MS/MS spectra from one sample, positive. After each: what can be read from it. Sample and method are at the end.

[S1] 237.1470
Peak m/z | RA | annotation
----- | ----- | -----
107.0848 | 6 | C8H11+
119.0848 | 6 | C9H11+
121.0640 | 6 | C8H9O+
131.0846 | 8 | C10H11+
133.1002 | 5 | C10H13+
135.0795 | 9 | C9H11O+
149.0951 | 7 | C10H13O+ loss of C4H8O2
159.1158 | 19 | C12H15+ loss of C2H6O3
161.0950 | 6 | C11H13O+ loss of C3H8O2
163.0743 | 10 | C10H11O2+ loss of C4H10O
163.1107 | 6 | C11H15O+ loss of C3H6O2
173.1313 | 5 | C13H17+ loss of CH2O2 + H2O
177.0899 | 11 | C11H13O2+ loss of C3H8O
177.1261 | 13 | C12H17O+ loss of C2H4O2
181.0847 | 9 | C10H13O3+ loss of C4H8
191.1052 | 8 | 
219.1365 | 18 | C14H19O2+ loss of H2O
237.1470 | 100 | precursor
-> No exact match. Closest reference: Walleminone, C=C1CC(O)C(O)C(C)C(=O)CC2C1CC2(C)C ([M+H-H2O]+ 235.1693), shifted by +1.9793 (+O -CH2). Ion formula C14H21O3+. The scaffold is a hypothesis. It comes off at 368 s.

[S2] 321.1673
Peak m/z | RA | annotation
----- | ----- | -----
107.0848 | 19 | C8H11+
109.0641 | 19 | C7H9O+
119.0847 | 19 | C9H11+
121.1003 | 18 | C9H13+
123.0796 | 19 | C8H11O+
145.1003 | 19 | C11H13+
151.0744 | 20 | C9H11O2+
159.1157 | 19 | C12H15+
187.1104 | 20 | C13H15O+
243.1364 | 29 | C16H19O2+ loss of C2H6O3
257.1520 | 30 | C17H21O2+ loss of CH2O2 + H2O
261.1465 | 23 | C16H21O3+ loss of C2H4O2
275.1263 | 19 | C16H19O4+ loss of C2H6O
275.1623 | 29 | C17H23O3+ loss of CH2O2
285.1468 | 33 | C18H21O3+ loss of 2 H2O
303.1211 | 23 | 
303.1573 | 65 | C18H23O4+ loss of H2O
321.1673 | 100 | precursor
-> Ion C18H25O5+, likely [M+H]+ of C18H24O5; structure open. It comes off at 373 s.

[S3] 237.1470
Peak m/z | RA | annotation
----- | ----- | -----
93.0692 | 3 | C7H9+
99.0433 | 3 | C5H7O2+
107.0847 | 2 | C8H11+
109.0640 | 4 | C7H9O+
119.0846 | 2 | C9H11+
121.0639 | 5 | C8H9O+
131.0845 | 3 | C10H11+
135.0794 | 5 | C9H11O+
137.0587 | 5 | C8H9O2+
139.0743 | 3 | C8H11O2+ loss of C6H10O
159.1157 | 24 | C12H15+ loss of C2H6O3
161.0949 | 2 | C11H13O+ loss of C3H8O2
163.0741 | 8 | C10H11O2+ loss of C4H10O
173.1312 | 3 | C13H17+ loss of CH2O2 + H2O
177.1260 | 8 | C12H17O+ loss of C2H4O2
181.0845 | 15 | C10H13O3+ loss of C4H8
219.1364 | 9 | C14H19O2+ loss of H2O
237.1468 | 100 | precursor
-> Ion C14H21O3+, likely [M+H]+ of C14H20O3; structure open. It comes off at 378 s.

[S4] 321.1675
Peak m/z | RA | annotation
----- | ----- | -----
107.0848 | 24 | C8H11+
111.0433 | 62 | C6H7O2+
119.0847 | 20 | C9H11+
121.1004 | 23 | C9H13+
145.1001 | 23 | C11H13+
151.0743 | 21 | C9H11O2+
153.0535 | 35 | C8H9O3+
173.0951 | 20 | C12H13O+
181.0485 | 23 | C9H9O4+
229.1207 | 20 | C15H17O2+ loss of C3H8O3
243.1363 | 24 | C16H19O2+ loss of C2H6O3
247.0947 | 32 | C14H15O4+ loss of C4H10O
257.1518 | 35 | C17H21O2+ loss of CH2O2 + H2O
261.1465 | 20 | C16H21O3+ loss of C2H4O2
275.1626 | 32 | C17H23O3+ loss of CH2O2
285.1466 | 28 | C18H21O3+ loss of 2 H2O
303.1574 | 71 | C18H23O4+ loss of H2O
321.1674 | 100 | precursor
-> Composition C18H25O5+; not identified further. It comes off at 365 s.

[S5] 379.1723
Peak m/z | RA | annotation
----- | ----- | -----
95.0485 | 12 | C6H7O+
109.0640 | 11 | C7H9O+
119.0847 | 12 | C9H11+
135.0795 | 12 | C9H11O+
157.1002 | 11 | C12H13+
161.0950 | 12 | C11H13O+
173.0949 | 12 | C12H13O+
255.1365 | 12 | C17H19O2+
269.1521 | 12 | C18H21O2+
297.1465 | 12 | C19H21O3+ loss of CH6O4
301.1418 | 12 | C18H21O4+ loss of C2H6O3
315.1572 | 20 | C19H23O4+ loss of CH2O2 + H2O
333.1677 | 16 | C19H25O5+ loss of CH2O2
335.3033 | 18 | 
343.1516 | 20 | C20H23O5+ loss of 2 H2O
361.1619 | 27 | C20H25O6+ loss of H2O
361.2008 | 11 | 
379.1711 | 100 | precursor
-> Ion C20H27O7+, likely [M+H]+ of C20H26O7; structure open. It comes off at 371 s.

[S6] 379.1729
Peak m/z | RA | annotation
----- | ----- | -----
95.0485 | 20 | C6H7O+
107.0848 | 20 | C8H11+
109.0641 | 22 | C7H9O+
119.0848 | 19 | C9H11+
187.1104 | 22 | C13H15O+
241.1207 | 19 | C16H17O2+
255.1363 | 22 | C17H19O2+
269.1522 | 20 | C18H21O2+
273.1472 | 19 | C17H21O3+
287.1264 | 19 | C17H19O4+ loss of C3H8O3
297.1468 | 28 | C19H21O3+ loss of CH6O4
301.1419 | 25 | C18H21O4+ loss of C2H6O3
315.1573 | 41 | C19H23O4+ loss of CH2O2 + H2O
333.1681 | 33 | C19H25O5+ loss of CH2O2
343.1523 | 35 | C20H23O5+ loss of 2 H2O
361.1246 | 19 | 
361.1628 | 48 | C20H25O6+ loss of H2O
379.1718 | 100 | precursor
-> Ion C20H27O7+, likely [M+H]+ of C20H26O7; structure open. It comes off at 357 s.

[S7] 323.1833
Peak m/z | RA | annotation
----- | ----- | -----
123.0795 | 6 | C8H11O+
151.0744 | 29 | C9H11O2+
161.0951 | 9 | C11H13O+
175.1105 | 8 | C12H15O+
179.0692 | 7 | C10H11O3+
189.1261 | 10 | C13H17O+
207.1365 | 11 | C13H19O2+
217.1208 | 9 | C14H17O2+
235.1314 | 100 | C14H19O3+ loss of C4H8O2
249.1102 | 9 | C14H17O4+ loss of C4H10O
259.1313 | 6 | C16H19O3+ loss of C2H8O2
259.1675 | 6 | C17H23O2+ loss of CH2O2 + H2O
277.1415 | 6 | C16H21O4+ loss of C2H6O
277.1785 | 7 | C17H25O3+ loss of CH2O2
287.1621 | 8 | C18H23O3+ loss of 2 H2O
305.1360 | 8 | 
305.1724 | 18 | C18H25O4+ loss of H2O
323.1824 | 82 | precursor
-> Composition C18H27O5+; not identified further. It comes off at 393 s.

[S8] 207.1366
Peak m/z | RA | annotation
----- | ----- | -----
95.0848 | 8 | C7H11+
105.0691 | 13 | C8H9+
107.0848 | 10 | C8H11+
119.0847 | 17 | C9H11+ loss of C4H8O2
121.1003 | 7 | C9H13+ loss of C4H6O2
123.0796 | 33 | C8H11O+ loss of C5H8O
133.0639 | 8 | C9H9O+ loss of C4H10O
133.1002 | 11 | C10H13+ loss of C3H6O2
147.0794 | 15 | C10H11O+ loss of C3H8O
147.1158 | 14 | C11H15+ loss of C2H4O2
149.0951 | 15 | C10H13O+ loss of C3H6O
151.0744 | 19 | C9H11O2+ loss of C4H8
161.0950 | 19 | C11H13O+ loss of C2H6O
161.1314 | 14 | C12H17+ loss of CH2O2
171.1157 | 10 | C13H15+ loss of 2 H2O
189.0900 | 16 | 
189.1260 | 100 | C13H17O+ loss of H2O
207.1365 | 66 | precursor
-> Composition C13H19O2+; not identified further. It comes off at 370 s.

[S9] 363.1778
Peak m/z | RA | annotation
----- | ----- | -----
81.0695 | 33 | C6H9+
95.0486 | 19 | C6H7O+
105.0693 | 21 | C8H9+
107.0848 | 27 | C8H11+
109.0642 | 20 | C7H9O+
119.0847 | 21 | C9H11+
135.0795 | 42 | C9H11O+
145.1003 | 25 | C11H13+
171.1157 | 21 | C13H15+
257.1517 | 22 | C17H21O2+
281.1521 | 19 | C19H21O2+ loss of CH6O4
285.1473 | 24 | C18H21O3+ loss of C2H6O3
299.1626 | 37 | C19H23O3+ loss of CH2O2 + H2O
317.1734 | 28 | C19H25O4+ loss of CH2O2
327.1571 | 34 | C20H23O4+ loss of 2 H2O
345.1305 | 21 | 
345.1681 | 54 | C20H25O5+ loss of H2O
363.1771 | 100 | precursor
-> Composition C20H27O6+; not identified further. It comes off at 383 s.
Candidates for C20H26O6 [M+H]+, with the chance of each: Nodosin, C=C1C(=O)C23CC1CC(O)C2C12COC(O)C1C(C)(C)CCC2OC3=O (6%); C=C(C)C1CCC2=CC3(CC(C)(O)CC(=O)C(O3)C(C)C(=O)C1)OC2=O (6%); none of these (88%)

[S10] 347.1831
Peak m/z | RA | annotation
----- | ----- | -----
107.0848 | 20 | C8H11+
119.0849 | 23 | C9H11+
131.0845 | 27 | C10H11+
135.0796 | 20 | C9H11O+
145.1003 | 32 | C11H13+
157.1005 | 22 | C12H13+
159.0795 | 20 | C11H11O+
159.1160 | 20 | C12H15+
171.1156 | 20 | C13H15+
173.0950 | 37 | C12H13O+
255.1367 | 21 | C17H19O2+ loss of C3H8O3
283.1670 | 29 | C19H23O2+ loss of CH2O2 + H2O
301.1412 | 26 | C18H21O4+ loss of C2H6O
301.1776 | 24 | C19H25O3+ loss of CH2O2
311.1616 | 26 | C20H23O3+ loss of 2 H2O
329.1360 | 27 | 
329.1725 | 50 | C20H25O4+ loss of H2O
347.1823 | 100 | precursor
-> Composition C20H27O5+; not identified further. It comes off at 379 s.

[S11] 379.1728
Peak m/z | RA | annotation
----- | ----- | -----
81.0695 | 20 | C6H9+
95.0485 | 21 | C6H7O+
105.0691 | 21 | C8H9+
107.0849 | 23 | C8H11+
109.0642 | 20 | C7H9O+
119.0847 | 22 | C9H11+
145.1004 | 22 | C11H13+
173.0952 | 21 | C12H13O+
255.1361 | 22 | C17H19O2+
269.1519 | 21 | C18H21O2+
287.1627 | 21 | C18H23O3+ loss of C2H4O4
297.1466 | 23 | C19H21O3+ loss of CH6O4
301.1418 | 23 | C18H21O4+ loss of C2H6O3
315.1573 | 45 | C19H23O4+ loss of CH2O2 + H2O
333.1678 | 22 | C19H25O5+ loss of CH2O2
343.1520 | 37 | C20H23O5+ loss of 2 H2O
361.1623 | 48 | C20H25O6+ loss of H2O
379.1713 | 100 | precursor
-> Ion C20H27O7+, likely [M+H]+ of C20H26O7; structure open. It comes off at 379 s.

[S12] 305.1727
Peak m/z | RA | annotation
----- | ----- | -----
85.0279 | 26 | C4H5O2+
145.1001 | 20 | C11H13+
151.0745 | 23 | C9H11O2+
157.1002 | 18 | C12H13+
161.0951 | 21 | C11H13O+
165.0899 | 23 | C10H13O2+
171.1156 | 17 | C13H15+
177.0882 | 29 | 
189.1262 | 18 | C13H17O+
207.1364 | 31 | C13H19O2+ loss of C5H6O2
227.1415 | 28 | C16H19O+ loss of C2H6O3
245.1518 | 23 | C16H21O2+ loss of C2H4O2
247.0929 | 19 | 
247.1313 | 22 | C15H19O3+ loss of C3H6O
269.1521 | 23 | C18H21O2+ loss of 2 H2O
287.1271 | 21 | 
287.1626 | 100 | C18H23O3+ loss of H2O
305.1720 | 83 | precursor
-> Composition C18H25O4+; not identified further. It comes off at 379 s.
Candidates for C18H24O4 [M+H]+, with the chance of each: CC(C=CC1(O)C(C)=C(C2CC2)C(=O)CC1(C)C)=CC(=O)O (15%); C=CCC1=C(C)C(O)(C=CC(C)=CC(=O)O)C(C)(C)CC1=O (9%); CC1CCC2C3=C1C(=O)OC3(O)C1(C)CC(=O)CC1CC2C (6%); none of these (70%)

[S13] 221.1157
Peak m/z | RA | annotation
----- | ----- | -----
105.0692 | 20 | C8H9+
119.0847 | 23 | C9H11+
121.0640 | 22 | C8H9O+
133.0639 | 18 | C9H9O+ loss of C4H8O2
133.1003 | 26 | C10H13+ loss of C3H4O3
137.0951 | 25 | C9H13O+ loss of C4H4O2
147.0795 | 25 | C10H11O+ loss of C3H6O2
147.1158 | 19 | C11H15+ loss of C2H2O3
161.0950 | 45 | C11H13O+ loss of C2H4O2
161.1313 | 13 | 
163.0742 | 19 | C10H11O2+ loss of C3H6O
175.0744 | 15 | C11H11O2+ loss of C2H6O
175.1106 | 33 | C12H15O+ loss of CH2O2
179.1054 | 29 | C11H15O2+ loss of C2H2O
193.1209 | 18 | C12H17O2+ loss of CO
203.0688 | 16 | 
203.1049 | 35 | C13H15O2+ loss of H2O
221.1155 | 100 | precursor
-> Composition C13H17O3+; not identified further. It comes off at 363 s.

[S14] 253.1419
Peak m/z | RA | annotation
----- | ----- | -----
105.0691 | 18 | C8H9+
119.0847 | 30 | C9H11+
133.1003 | 17 | C10H13+
143.0845 | 17 | C11H11+
147.0794 | 15 | C10H11O+
147.1158 | 16 | C11H15+
151.0744 | 13 | 
165.0898 | 13 | C10H13O2+ loss of C4H8O2
171.1156 | 29 | C13H15+ loss of CH6O4
175.1106 | 21 | C12H15O+ loss of C2H6O3
189.1261 | 32 | C13H17O+ loss of CH2O2 + H2O
193.1210 | 35 | C12H17O2+ loss of C2H4O2
199.1103 | 18 | C14H15O+ loss of 3 H2O
207.1364 | 16 | C13H19O2+ loss of CH2O2
217.1209 | 56 | C14H17O2+ loss of 2 H2O
221.1155 | 33 | 
235.1313 | 100 | C14H19O3+ loss of H2O
253.1403 | 84 | precursor
-> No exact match. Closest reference: 14-Hydroxy-Parthenolide, C=C1C(=O)OC2C1CCC(CO)=CCCC1(C)OC21 ([M+H]+ 265.1434), shifted by -12.0000 (-C). Likely C14H20O4, observed as [M+H]+. The formula is firmer than the structure. It comes off at 359 s.

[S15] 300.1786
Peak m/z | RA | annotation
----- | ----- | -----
107.0848 | 9 | C8H11+
111.0797 | 5 | C7H11O+
113.0589 | 10 | C6H9O2+
123.0796 | 6 | C8H11O+
125.0953 | 7 | C8H13O+
129.0537 | 5 | C6H9O3+
153.0900 | 6 | C9H13O2+
165.0899 | 5 | C10H13O2+
177.1262 | 4 | C12H17O+
181.0847 | 24 | C10H13O3+
181.1208 | 11 | C11H17O2+
205.1210 | 7 | C13H17O2+ loss of C2H9NO3
207.1002 | 9 | C12H15O3+ loss of C3H11NO2
223.1315 | 37 | C13H19O3+ loss of C2H7NO2
225.1107 | 20 | C12H17O4+ loss of C3H9NO
247.1314 | 6 | C15H19O3+ loss of 2 H2O + NH3
265.1418 | 50 | C15H21O4+ loss of H2O + NH3
283.1522 | 100 | C15H23O5+ loss of NH3
-> Ion C15H26NO5+, likely [M+NH4]+ of C15H22O5; structure open. It comes off at 392 s.

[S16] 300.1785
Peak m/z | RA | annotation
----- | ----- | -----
83.0487 | 35 | C5H7O+
89.0591 | 3 | 
97.0641 | 2 | 
113.0952 | 3 | 
121.0639 | 3 | 
127.0744 | 41 | C7H11O2+
135.0794 | 11 | C9H11O+
147.0429 | 6 | C9H7O2+
155.1055 | 12 | C9H15O2+
161.0950 | 26 | C11H13O+
177.0897 | 11 | 
179.1053 | 3 | 
203.1051 | 7 | C13H15O2+ loss of C2H11NO3
221.1158 | 5 | C13H17O3+ loss of C2H9NO2
223.1313 | 30 | C13H19O3+ loss of C2H7NO2
227.0898 | 2 | 
265.1416 | 100 | C15H21O4+ loss of H2O + NH3
283.1517 | 3 | 
-> Composition C15H26NO5+; not identified further. It comes off at 361 s.

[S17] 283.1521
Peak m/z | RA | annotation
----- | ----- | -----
107.0848 | 44 | C8H11+
111.0797 | 23 | C7H11O+
113.0589 | 53 | C6H9O2+
123.0796 | 19 | C8H11O+
125.0952 | 44 | C8H13O+
129.0537 | 20 | C6H9O3+
139.0379 | 17 | C7H7O3+
153.0900 | 17 | C9H13O2+
163.1106 | 20 | C11H15O+
181.0847 | 100 | C10H13O3+
181.1206 | 39 | C11H17O2+
205.1209 | 25 | C13H17O2+ loss of C2H6O3
207.1001 | 26 | C12H15O3+ loss of C3H8O2
223.1313 | 84 | C13H19O3+ loss of C2H4O2
225.1106 | 43 | C12H17O4+ loss of C3H6O
247.1312 | 19 | C15H19O3+ loss of 2 H2O
265.1415 | 57 | C15H21O4+ loss of H2O
283.1515 | 33 | precursor
-> Composition C15H23O5+; not identified further. It comes off at 376 s.

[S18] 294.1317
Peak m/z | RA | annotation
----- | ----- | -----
94.0645 | 17 | C6H8N+
113.0589 | 3 | 
122.0592 | 100 | C7H8NO+
124.0748 | 6 | C7H10NO+
136.0748 | 19 | C8H10NO+
153.0536 | 3 | 
164.0695 | 19 | C9H10NO2+
164.1058 | 3 | 
190.0848 | 5 | C11H12NO2+
190.1212 | 3 | 
192.1005 | 33 | C11H14NO2+
206.1161 | 9 | C12H16NO2+ loss of C3H4O3
210.1111 | 6 | C11H16NO3+ loss of C4H4O2
230.1160 | 11 | C14H16NO2+ loss of CH2O2 + H2O
232.1317 | 10 | C14H18NO2+ loss of CH2O3
248.1265 | 18 | C14H18NO3+ loss of CH2O2
266.1370 | 18 | C14H20NO4+ loss of CO
294.1325 | 19 | precursor
-> Composition C15H20NO5+; not identified further. It comes off at 380 s.

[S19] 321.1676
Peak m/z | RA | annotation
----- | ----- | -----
107.0848 | 14 | C8H11+
109.0640 | 16 | C7H9O+
119.0848 | 13 | C9H11+
145.1004 | 12 | C11H13+
151.0745 | 12 | C9H11O2+
159.1158 | 13 | C12H15+
171.1156 | 13 | C13H15+
173.0948 | 12 | C12H13O+
175.1105 | 13 | C12H15O+
187.1104 | 12 | C13H15O+
243.1356 | 16 | C16H19O2+ loss of C2H6O3
257.1521 | 20 | C17H21O2+ loss of CH2O2 + H2O
261.1471 | 21 | C16H21O3+ loss of C2H4O2
275.1624 | 21 | C17H23O3+ loss of CH2O2
285.1469 | 18 | C18H21O3+ loss of 2 H2O
303.1224 | 13 | 
303.1573 | 41 | C18H23O4+ loss of H2O
321.1671 | 100 | precursor
-> Composition C18H25O5+; not identified further. It comes off at 388 s.

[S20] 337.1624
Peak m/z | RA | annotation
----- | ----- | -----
107.0848 | 31 | C8H11+
109.1005 | 31 | C8H13+
119.0847 | 29 | C9H11+
121.0640 | 36 | C8H9O+
133.1002 | 27 | C10H13+
145.1001 | 30 | C11H13+
171.1155 | 31 | C13H15+
203.1052 | 28 | C13H15O2+
213.1260 | 27 | C15H17O+
231.1363 | 29 | C15H19O2+
245.1521 | 31 | C16H21O2+ loss of C2H4O4
259.1313 | 30 | C16H19O3+ loss of C2H6O3
273.1469 | 50 | C17H21O3+ loss of CH2O2 + H2O
291.1573 | 41 | C17H23O4+ loss of CH2O2
301.1416 | 40 | C18H21O4+ loss of 2 H2O
319.1519 | 71 | C18H23O5+ loss of H2O
319.1885 | 38 | 
337.1614 | 100 | precursor
-> Composition C18H25O6+; not identified further. It comes off at 378 s.

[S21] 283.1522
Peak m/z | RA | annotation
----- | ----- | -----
107.0848 | 52 | C8H11+
111.0797 | 28 | C7H11O+
113.0589 | 58 | C6H9O2+
123.0795 | 26 | C8H11O+
125.0952 | 29 | C8H13O+
129.0537 | 27 | C6H9O3+
153.0900 | 22 | C9H13O2+
163.1106 | 28 | C11H15O+
165.0899 | 22 | C10H13O2+
181.0847 | 100 | C10H13O3+
181.1208 | 46 | C11H17O2+
205.1209 | 35 | C13H17O2+ loss of C2H6O3
207.1002 | 27 | C12H15O3+ loss of C3H8O2
223.1313 | 95 | C13H19O3+ loss of C2H4O2
225.1105 | 36 | C12H17O4+ loss of C3H6O
247.1310 | 21 | C15H19O3+ loss of 2 H2O
265.1414 | 72 | C15H21O4+ loss of H2O
283.1510 | 34 | precursor
-> Composition C15H23O5+; not identified further. It comes off at 391 s.

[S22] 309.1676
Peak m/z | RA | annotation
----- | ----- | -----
95.0485 | 28 | C6H7O+
107.0485 | 31 | C7H7O+
121.0639 | 27 | C8H9O+
147.0796 | 27 | C10H11O+
161.0951 | 43 | C11H13O+
187.1105 | 48 | C13H15O+
189.0898 | 56 | C12H13O2+
203.1053 | 36 | C13H15O2+
215.1053 | 28 | C14H15O2+ loss of C3H10O3
217.1211 | 36 | C14H17O2+ loss of C3H8O3
231.1003 | 36 | C14H15O3+ loss of C3H10O2
245.1523 | 31 | C16H21O2+ loss of CH2O2 + H2O
249.1100 | 32 | C14H17O4+ loss of C3H8O
263.1263 | 38 | C15H19O4+ loss of C2H6O
277.1418 | 65 | C16H21O4+ loss of CH4O
291.1209 | 38 | 
291.1573 | 50 | C17H23O4+ loss of H2O
309.1661 | 100 | precursor
-> Composition C17H25O5+; not identified further. It comes off at 364 s.

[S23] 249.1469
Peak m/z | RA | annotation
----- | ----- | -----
95.0485 | 4 | C6H7O+
107.0847 | 4 | C8H11+
119.0847 | 3 | C9H11+
123.0432 | 16 | C7H7O2+
145.1001 | 3 | C11H13+
147.0795 | 4 | C10H11O+
175.0739 | 3 | C11H11O2+ loss of C4H10O
179.0243 | 3 | 
185.1314 | 3 | C14H17+ loss of CH2O2 + H2O
189.0895 | 3 | C12H13O2+ loss of C3H8O
189.1261 | 5 | C13H17O+ loss of C2H4O2
203.1049 | 3 | C13H15O2+ loss of C2H6O
203.1415 | 3 | C14H19O+ loss of CH2O2
207.1366 | 19 | C13H19O2+ loss of C2H2O
213.1259 | 10 | C15H17O+ loss of 2 H2O
231.0996 | 3 | 
231.1362 | 10 | C15H19O2+ loss of H2O
249.1459 | 100 | precursor
-> Composition C15H21O3+; not identified further. It comes off at 385 s.

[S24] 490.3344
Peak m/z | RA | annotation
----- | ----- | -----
81.0695 | 18 | C6H9+
87.0435 | 10 | C4H7O2+
89.0592 | 80 | C4H9O2+
97.1005 | 11 | C7H13+
121.0641 | 13 | C8H9O+
123.1160 | 100 | C9H15+
133.0850 | 55 | C6H13O3+
141.1264 | 45 | C9H17O+
147.0795 | 19 | C10H11O+
161.0950 | 13 | C11H13O+
173.0951 | 14 | C12H13O+
187.1106 | 15 | C13H15O+
243.1728 | 13 | C17H23O+
287.1988 | 12 | 
305.2093 | 36 | 
315.1779 | 13 | C16H27O6+
437.2870 | 30 | C25H41O6+ loss of 2 H2O + NH3
455.2961 | 13 | C25H43O7+ loss of H2O + NH3
-> Ion C25H48NO8+, likely [M+NH4]+ of C25H44O8; structure open. It comes off at 380 s.

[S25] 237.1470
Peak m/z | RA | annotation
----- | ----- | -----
119.0847 | 6 | C9H11+
121.1003 | 8 | C9H13+
131.0846 | 7 | C10H11+
133.1003 | 11 | C10H13+
135.0794 | 11 | C9H11O+
139.0743 | 7 | C8H11O2+ loss of C6H10O
149.0951 | 13 | C10H13O+ loss of C4H8O2
153.0900 | 9 | 
159.1158 | 19 | C12H15+ loss of C2H6O3
163.0742 | 11 | C10H11O2+ loss of C4H10O
173.1313 | 7 | C13H17+ loss of CH2O2 + H2O
177.0899 | 11 | C11H13O2+ loss of C3H8O
177.1261 | 12 | C12H17O+ loss of C2H4O2
181.0845 | 10 | 
191.1054 | 11 | C12H15O2+ loss of C2H6O
191.1416 | 9 | C13H19O+ loss of CH2O2
219.1366 | 21 | C14H19O2+ loss of H2O
237.1469 | 100 | precursor
-> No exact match. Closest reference: parthenolide, C=C1C(=O)OC2C1CCC(C)=CCCC1(C)OC21 ([M+H]+ 249.1485), shifted by -12.0000 (-C). So [M+H]+ of C14H20O3. The formula is firmer than the structure. It comes off at 384 s.

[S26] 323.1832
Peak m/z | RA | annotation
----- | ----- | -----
97.0277 | 5 | C5H5O2+
115.0381 | 2 | 
123.0794 | 1 | 
133.1001 | 1 | 
151.0743 | 19 | C9H11O2+
161.0950 | 3 | 
175.1105 | 5 | C12H15O+
179.0690 | 6 | C10H11O3+
189.1259 | 6 | C13H17O+
207.1365 | 8 | C13H19O2+
213.1257 | 2 | 
217.1209 | 5 | C14H17O2+
235.1313 | 100 | C14H19O3+ loss of C4H8O2
249.1103 | 2 | 
267.1208 | 2 | 
287.1618 | 2 | 
305.1723 | 7 | C18H25O4+ loss of H2O
323.1830 | 66 | precursor
-> Composition C18H27O5+; not identified further. It comes off at 387 s.

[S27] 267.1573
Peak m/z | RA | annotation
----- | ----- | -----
117.0690 | 36 | C9H9+
119.0847 | 34 | C9H11+
121.1003 | 35 | C9H13+
129.0689 | 39 | C10H9+
131.0845 | 38 | C10H11+
147.0793 | 36 | C10H11O+
161.0586 | 60 | 
161.0950 | 38 | C11H13O+
175.0741 | 68 | 
175.1105 | 38 | C12H15O+ loss of C3H8O3
189.0897 | 49 | C12H13O2+ loss of C3H10O2
193.0851 | 40 | C11H13O3+ loss of C4H10O
203.0688 | 39 | 
207.1001 | 37 | C12H15O3+ loss of C3H8O
231.1366 | 43 | C15H19O2+ loss of 2 H2O
235.0949 | 36 | 
249.1469 | 100 | C15H21O3+ loss of H2O
267.1581 | 81 | precursor
-> Composition C15H23O4+; not identified further. It comes off at 387 s.

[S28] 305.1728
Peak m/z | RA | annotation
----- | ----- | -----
95.0848 | 12 | C7H11+
109.1005 | 12 | C8H13+
137.0588 | 18 | C8H9O2+
137.0951 | 10 | C9H13O+
151.0744 | 27 | C9H11O2+
161.0950 | 14 | C11H13O+
175.0742 | 14 | C11H11O2+
185.0948 | 10 | C13H13O+
189.0897 | 42 | C12H13O2+
203.1051 | 13 | C13H15O2+
203.1418 | 12 | C14H19O+
227.1416 | 45 | C16H19O+ loss of C2H6O3
231.1002 | 48 | C14H15O3+ loss of C4H10O
241.1574 | 11 | C17H21O+ loss of CH2O2 + H2O
245.1520 | 40 | C16H21O2+ loss of C2H4O2
269.1519 | 23 | C18H21O2+ loss of 2 H2O
287.1620 | 56 | C18H23O3+ loss of H2O
305.1726 | 100 | precursor
-> Composition C18H25O4+; not identified further. It comes off at 393 s.

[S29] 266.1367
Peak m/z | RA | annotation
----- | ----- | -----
103.0535 | 1 | 
120.0800 | 100 | C8H10N+
131.0483 | 2 | 
149.0589 | 2 | 
166.0852 | 34 | C9H12NO2+
178.0485 | 1 | 
220.1317 | 12 | C13H18NO2+ loss of CH2O2
248.0902 | 2 | 
248.1288 | 1 | 
266.1391 | 3 | precursor
-> Composition C14H20NO4+; not identified further. Likely class: Carboxylic acids and derivatives. It comes off at 372 s.

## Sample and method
Source given for the study: environmental samples
Mass spectrometer: Q Exactive
Preparation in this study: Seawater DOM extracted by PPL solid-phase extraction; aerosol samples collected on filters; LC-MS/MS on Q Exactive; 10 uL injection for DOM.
This injection: material: seawater dissolved organic matter; bloom: 3; setting: BEAST 2018 mesocosm experiment; extract: PPL solid-phase extraction
Data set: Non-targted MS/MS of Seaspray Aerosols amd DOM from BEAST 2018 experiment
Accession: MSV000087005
